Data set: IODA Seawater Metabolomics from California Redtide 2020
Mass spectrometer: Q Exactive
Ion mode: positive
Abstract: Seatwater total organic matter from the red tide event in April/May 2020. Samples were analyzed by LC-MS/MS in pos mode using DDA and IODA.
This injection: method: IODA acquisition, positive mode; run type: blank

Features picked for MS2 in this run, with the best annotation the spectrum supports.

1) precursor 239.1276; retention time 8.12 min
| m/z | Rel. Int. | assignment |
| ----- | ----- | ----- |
| 79.0549 | 171 | C6H7+ |
| 95.0496 | 227 | C6H7O+ |
| 95.0861 | 114 | C7H11+ |
| 97.0653 | 130 | C6H9O+ |
| 109.1017 | 99 | C8H13+ |
| 121.1014 | 302 |  |
| 123.0444 | 135 | C7H7O2+ |
| 123.0807 | 1000 |  |
| 141.0547 | 522 | C7H9O3+ |
| 163.1119 | 167 | C11H15O+ |
| 165.0547 | 373 | C9H9O3+ |
| 221.1172 | 357 | C13H17O3+ |
| 221.1519 | 116 |  |
| 239.1276 | 623 | precursor |
Assignment: Ion C13H19O4+, likely [M+H]+ of C13H18O4; structure open. Confidence 0.76.

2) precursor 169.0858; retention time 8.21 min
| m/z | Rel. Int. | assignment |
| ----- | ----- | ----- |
| 79.0549 | 84 | C6H7+ |
| 81.0705 | 350 | C6H9+ |
| 86.9563 | 98 |  |
| 86.9643 | 66 |  |
| 95.0860 | 391 | C7H11+ |
| 109.0651 | 786 | C7H9O+ |
| 109.1015 | 101 |  |
| 111.0443 | 127 | C6H7O2+ |
| 123.0806 | 498 |  |
| 123.1170 | 70 |  |
| 124.1122 | 106 |  |
| 125.1075 | 138 |  |
| 127.0391 | 66 | C6H7O3+ |
| 169.0860 | 1000 | precursor |
Assignment: The ion is C9H13O3+. Confidence 1.00.

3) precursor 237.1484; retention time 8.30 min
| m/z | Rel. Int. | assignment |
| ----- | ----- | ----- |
| 95.0860 | 127 | C7H11+ |
| 107.0859 | 281 | C8H11+ |
| 109.1014 | 149 | C8H13+ |
| 119.0857 | 120 | C9H11+ |
| 121.1013 | 134 |  |
| 123.0806 | 771 |  |
| 125.0963 | 343 | C8H13O+ |
| 137.0961 | 422 |  |
| 159.1168 | 227 | C12H15+ |
| 161.0958 | 139 | C11H13O+ |
| 177.1276 | 203 | C12H17O+ |
| 179.1066 | 1000 | C11H15O2+ |
| 219.1378 | 188 | C14H19O2+ |
| 237.1479 | 319 | precursor |
Assignment: The ion is C14H21O3+. Confidence 1.00.

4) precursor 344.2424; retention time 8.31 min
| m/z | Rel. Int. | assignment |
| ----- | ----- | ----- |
| 101.0237 | 134 | C4H5O3+ |
| 107.0858 | 37 |  |
| 109.0651 | 31 |  |
| 111.0807 | 38 |  |
| 123.0806 | 26 |  |
| 125.0962 | 32 |  |
| 153.0909 | 1000 | C9H13O2+ |
| 181.1585 | 34 |  |
| 207.1015 | 24 |  |
| 209.1534 | 149 | C13H21O2+ |
| 235.0964 | 40 |  |
| 253.1068 | 55 |  |
| 281.1745 | 65 | C16H25O4+ |
| 291.1589 | 23 |  |
Assignment: The ion is C18H34NO5+. Confidence 0.97.

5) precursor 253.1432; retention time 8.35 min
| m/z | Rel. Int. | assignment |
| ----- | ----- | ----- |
| 107.0859 | 196 | C8H11+ |
| 109.0651 | 241 | C7H9O+ |
| 109.1015 | 429 | C8H13+ |
| 121.1013 | 275 |  |
| 123.0806 | 143 |  |
| 135.1169 | 142 | C10H15+ |
| 137.0961 | 228 |  |
| 149.1325 | 801 | C11H17+ |
| 159.1167 | 249 | C12H15+ |
| 167.1429 | 134 | C11H19O+ |
| 177.1273 | 386 | C12H17O+ |
| 195.1379 | 125 | C12H19O2+ |
| 235.1327 | 1000 | C14H19O3+ |
| 253.1431 | 303 | precursor |
Assignment: The ion is C14H21O4+. Confidence 1.00.

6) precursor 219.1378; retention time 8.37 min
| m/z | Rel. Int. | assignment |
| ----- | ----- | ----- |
| 82.9456 | 89 |  |
| 111.0443 | 59 | C6H7O2+ |
| 119.0856 | 71 | C9H11+ |
| 123.0806 | 686 |  |
| 131.0855 | 71 | C10H11+ |
| 145.1009 | 67 | C11H13+ |
| 158.1091 | 116 | C12H14+• |
| 159.1169 | 198 | C12H15+ |
| 161.0959 | 102 | C11H13O+ |
| 173.1325 | 642 | C13H17+ |
| 177.1274 | 95 | C12H17O+ |
| 186.1038 | 192 | C13H14O+• |
| 201.1273 | 1000 | C14H17O+ |
| 219.1357 | 154 |  |
Assignment: The ion is C14H19O2+. Confidence 1.00.

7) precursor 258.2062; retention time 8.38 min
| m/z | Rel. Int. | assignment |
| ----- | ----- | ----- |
| 100.0761 | 342 |  |
| 107.0859 | 287 | C8H11+ |
| 109.1015 | 290 | C8H13+ |
| 121.1014 | 201 |  |
| 123.1170 | 823 | C9H15+ |
| 147.1169 | 247 | C11H15+ |
| 163.1479 | 227 | C12H19+ |
| 165.1273 | 296 | C11H17O+ |
| 183.1380 | 209 | C11H19O2+ |
| 187.1479 | 253 | C14H19+ |
| 205.1587 | 318 | C14H21O+ |
| 223.1691 | 1000 | C14H23O2+ |
| 240.1955 | 261 | C14H26NO2+ |
| 241.1796 | 266 | C14H25O3+ |
Assignment: The ion is C14H28NO3+. Confidence 1.00.

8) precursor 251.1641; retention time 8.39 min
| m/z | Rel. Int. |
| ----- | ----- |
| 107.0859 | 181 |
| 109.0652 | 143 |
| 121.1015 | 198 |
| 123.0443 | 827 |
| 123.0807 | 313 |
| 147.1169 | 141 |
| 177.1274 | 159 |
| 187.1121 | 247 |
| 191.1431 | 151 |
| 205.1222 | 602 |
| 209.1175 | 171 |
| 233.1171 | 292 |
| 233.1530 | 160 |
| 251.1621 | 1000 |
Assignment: Unassigned.

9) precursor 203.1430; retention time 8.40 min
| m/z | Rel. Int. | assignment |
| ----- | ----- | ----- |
| 97.0651 | 251 | C6H9O+ |
| 119.0861 | 187 | C9H11+ |
| 122.0733 | 181 | C8H10O+• |
| 125.0059 | 169 |  |
| 133.1013 | 166 | C10H13+ |
| 145.1014 | 341 | C11H13+ |
| 157.1015 | 185 | C12H13+ |
| 159.1173 | 178 | C12H15+ |
| 161.0962 | 196 | C11H13O+ |
| 161.1324 | 278 | C12H17+ |
| 170.1089 | 582 | C13H14+• |
| 185.1326 | 1000 | C14H17+ |
| 186.0499 | 230 |  |
| 203.1433 | 932 | precursor |
Assignment: The ion is C14H19O+. Confidence 0.99.

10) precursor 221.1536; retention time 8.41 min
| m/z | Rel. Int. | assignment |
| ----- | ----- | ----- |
| 90.9772 | 379 |  |
| 119.0860 | 42 | C9H11+ |
| 121.1014 | 247 |  |
| 123.0446 | 41 | C7H7O2+ |
| 123.0807 | 1000 |  |
| 125.0596 | 40 |  |
| 137.0961 | 41 |  |
| 145.1011 | 77 | C11H13+ |
| 161.0959 | 48 | C11H13O+ |
| 161.1326 | 54 | C12H17+ |
| 163.1118 | 236 | C11H15O+ |
| 185.1325 | 36 |  |
| 203.1435 | 55 | C14H19O+ |
| 221.1530 | 73 | precursor |
Assignment: The ion is C14H21O2+. Confidence 1.00.

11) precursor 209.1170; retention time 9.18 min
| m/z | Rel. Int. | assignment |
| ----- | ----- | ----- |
| 83.0497 | 135 | C5H7O+ |
| 84.9602 | 152 |  |
| 109.0286 | 74 | C6H5O2+ |
| 111.0443 | 253 | C6H7O2+ |
| 113.0600 | 263 | C6H9O2+ |
| 121.1013 | 133 |  |
| 125.0598 | 162 | C7H9O2+ |
| 145.1012 | 113 | C11H13+ |
| 149.0961 | 155 | C10H13O+ |
| 153.0546 | 235 | C8H9O3+ |
| 163.1117 | 366 | C11H15O+ |
| 181.1221 | 241 | C11H17O2+ |
| 191.1065 | 274 | C12H15O2+ |
| 209.1173 | 1000 | precursor |
Assignment: The ion is C12H17O3+. Confidence 1.00.

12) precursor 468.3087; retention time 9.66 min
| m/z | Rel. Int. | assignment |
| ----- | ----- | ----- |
| 86.0970 | 200 | C5H12N+ |
| 95.0861 | 29 |  |
| 97.0653 | 32 |  |
| 101.0602 | 51 | C5H9O2+ |
| 104.1074 | 773 | C5H14NO+ |
| 109.1015 | 25 |  |
| 123.0806 | 37 |  |
| 125.0000 | 83 | C2H6O4P+ |
| 153.0910 | 23 |  |
| 184.0734 | 1000 | C5H15NO4P+ |
| 285.2437 | 29 |  |
| 450.2986 | 81 | C22H45NO6P+ |
| 468.3103 | 173 | precursor |
Assignment: LPC 14:0, C22H46NO7P, [M+H]+; lysophosphatidylcholine by its class-specific fragments.

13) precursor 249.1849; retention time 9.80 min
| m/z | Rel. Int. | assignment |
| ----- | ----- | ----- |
| 95.0859 | 143 | C7H11+ |
| 107.0859 | 196 | C8H11+ |
| 109.0652 | 163 | C7H9O+ |
| 109.1014 | 198 | C8H13+ |
| 121.1013 | 131 |  |
| 123.0807 | 147 |  |
| 133.1011 | 173 | C10H13+ |
| 147.1169 | 159 | C11H15+ |
| 161.1326 | 122 | C12H17+ |
| 203.1792 | 125 | C15H23+ |
| 207.1738 | 135 |  |
| 213.1636 | 295 | C16H21+ |
| 231.1740 | 218 | C16H23O+ |
| 249.1846 | 1000 | precursor |
Assignment: The ion is C16H25O2+. Confidence 1.00.

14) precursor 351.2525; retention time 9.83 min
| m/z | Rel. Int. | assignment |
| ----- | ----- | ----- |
| 81.0705 | 90 | C6H9+ |
| 95.0860 | 192 | C7H11+ |
| 97.0653 | 89 | C6H9O+ |
| 109.1016 | 142 | C8H13+ |
| 119.0858 | 78 | C9H11+ |
| 121.1017 | 111 |  |
| 123.0807 | 389 |  |
| 123.1173 | 84 | C9H15+ |
| 137.0958 | 110 |  |
| 211.1686 | 184 |  |
| 305.2491 | 101 | C20H33O2+ |
| 333.2041 | 93 |  |
| 333.2425 | 131 | C21H33O3+ |
| 351.2523 | 1000 | precursor |
Assignment: The ion is C21H35O4+. Confidence 1.00.

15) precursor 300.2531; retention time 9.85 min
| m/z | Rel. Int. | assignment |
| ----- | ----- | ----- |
| 83.0862 | 246 | C6H11+ |
| 95.0860 | 417 | C7H11+ |
| 107.0859 | 260 | C8H11+ |
| 109.1015 | 781 | C8H13+ |
| 119.0857 | 344 | C9H11+ |
| 121.1015 | 243 |  |
| 123.1170 | 315 | C9H15+ |
| 133.1013 | 305 | C10H13+ |
| 135.1169 | 1000 | C10H15+ |
| 149.1325 | 445 | C11H17+ |
| 175.1482 | 735 |  |
| 193.1588 | 230 |  |
| 241.2158 | 255 | C15H29O2+ |
| 265.2162 | 427 | C17H29O2+ |
Assignment: Ion C17H34NO3+, likely [M+NH4]+ of C17H30O3; structure open. Confidence 0.93.

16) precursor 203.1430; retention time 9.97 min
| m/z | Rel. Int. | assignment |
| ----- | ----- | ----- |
| 83.0498 | 44 | C5H7O+ |
| 119.0855 | 47 | C9H11+ |
| 122.0728 | 88 |  |
| 133.1013 | 47 | C10H13+ |
| 147.0801 | 35 |  |
| 155.0857 | 43 | C12H11+ |
| 157.1013 | 85 | C12H13+ |
| 159.1171 | 44 | C12H15+ |
| 161.0960 | 49 | C11H13O+ |
| 161.1322 | 47 | C12H17+ |
| 170.1090 | 531 | C13H14+• |
| 173.1322 | 49 | C13H17+ |
| 185.1325 | 1000 | C14H17+ |
| 203.1431 | 821 | precursor |
Assignment: The ion is C14H19O+. Confidence 1.00.

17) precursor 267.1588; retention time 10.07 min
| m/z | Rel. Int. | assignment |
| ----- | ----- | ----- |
| 81.0704 | 224 | C6H9+ |
| 95.0859 | 401 | C7H11+ |
| 109.0651 | 239 | C7H9O+ |
| 109.1015 | 261 | C8H13+ |
| 121.1014 | 217 |  |
| 123.0806 | 570 |  |
| 123.1169 | 473 | C9H15+ |
| 137.0961 | 222 |  |
| 151.1480 | 276 | C11H19+ |
| 155.1066 | 229 | C9H15O2+ |
| 165.1276 | 233 | C11H17O+ |
| 169.0858 | 221 | C9H13O3+ |
| 179.1429 | 1000 | C12H19O+ |
| 267.1590 | 540 | precursor |
Assignment: The ion is C15H23O4+. Confidence 1.00.

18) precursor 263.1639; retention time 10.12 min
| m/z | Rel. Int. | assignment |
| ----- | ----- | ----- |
| 81.0705 | 77 | C6H9+ |
| 95.0860 | 110 | C7H11+ |
| 107.0858 | 100 | C8H11+ |
| 109.1016 | 138 | C8H13+ |
| 121.1014 | 237 |  |
| 123.0808 | 199 |  |
| 123.1171 | 94 | C9H15+ |
| 125.0962 | 97 | C8H13O+ |
| 133.1012 | 83 | C10H13+ |
| 145.1012 | 80 | C11H13+ |
| 147.1167 | 81 | C11H15+ |
| 179.1066 | 86 | C11H15O2+ |
| 189.0911 | 127 | C12H13O2+ |
| 263.1648 | 1000 | precursor |
Assignment: The ion is C16H23O3+. Confidence 0.99.

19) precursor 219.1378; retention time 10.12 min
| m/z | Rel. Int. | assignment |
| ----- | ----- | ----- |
| 95.0860 | 140 | C7H11+ |
| 119.0859 | 202 | C9H11+ |
| 123.0443 | 636 | C7H7O2+ |
| 123.0807 | 605 |  |
| 135.0805 | 198 | C9H11O+ |
| 137.0963 | 152 |  |
| 149.0961 | 136 | C10H13O+ |
| 149.1325 | 110 | C11H17+ |
| 159.1168 | 434 | C12H15+ |
| 173.1326 | 185 | C13H17+ |
| 177.1274 | 1000 | C12H17O+ |
| 186.1041 | 158 | C13H14O+• |
| 201.1275 | 751 | C14H17O+ |
| 219.1389 | 277 | precursor |
Assignment: The ion is C14H19O2+. Confidence 1.00.

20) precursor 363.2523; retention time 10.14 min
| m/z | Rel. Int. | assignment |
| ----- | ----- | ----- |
| 81.0705 | 47 | C6H9+ |
| 90.9771 | 82 |  |
| 95.0858 | 62 | C7H11+ |
| 107.0860 | 47 | C8H11+ |
| 109.0652 | 53 | C7H9O+ |
| 123.0805 | 60 |  |
| 137.0963 | 34 |  |
| 149.0962 | 39 |  |
| 158.9641 | 46 |  |
| 163.0754 | 70 | C10H11O2+ |
| 165.0910 | 65 | C10H13O2+ |
| 289.2161 | 1000 | C19H29O2+ |
| 345.2422 | 94 | C22H33O3+ |
| 363.2508 | 319 | precursor |
Assignment: The ion is C22H35O4+. Confidence 0.99.
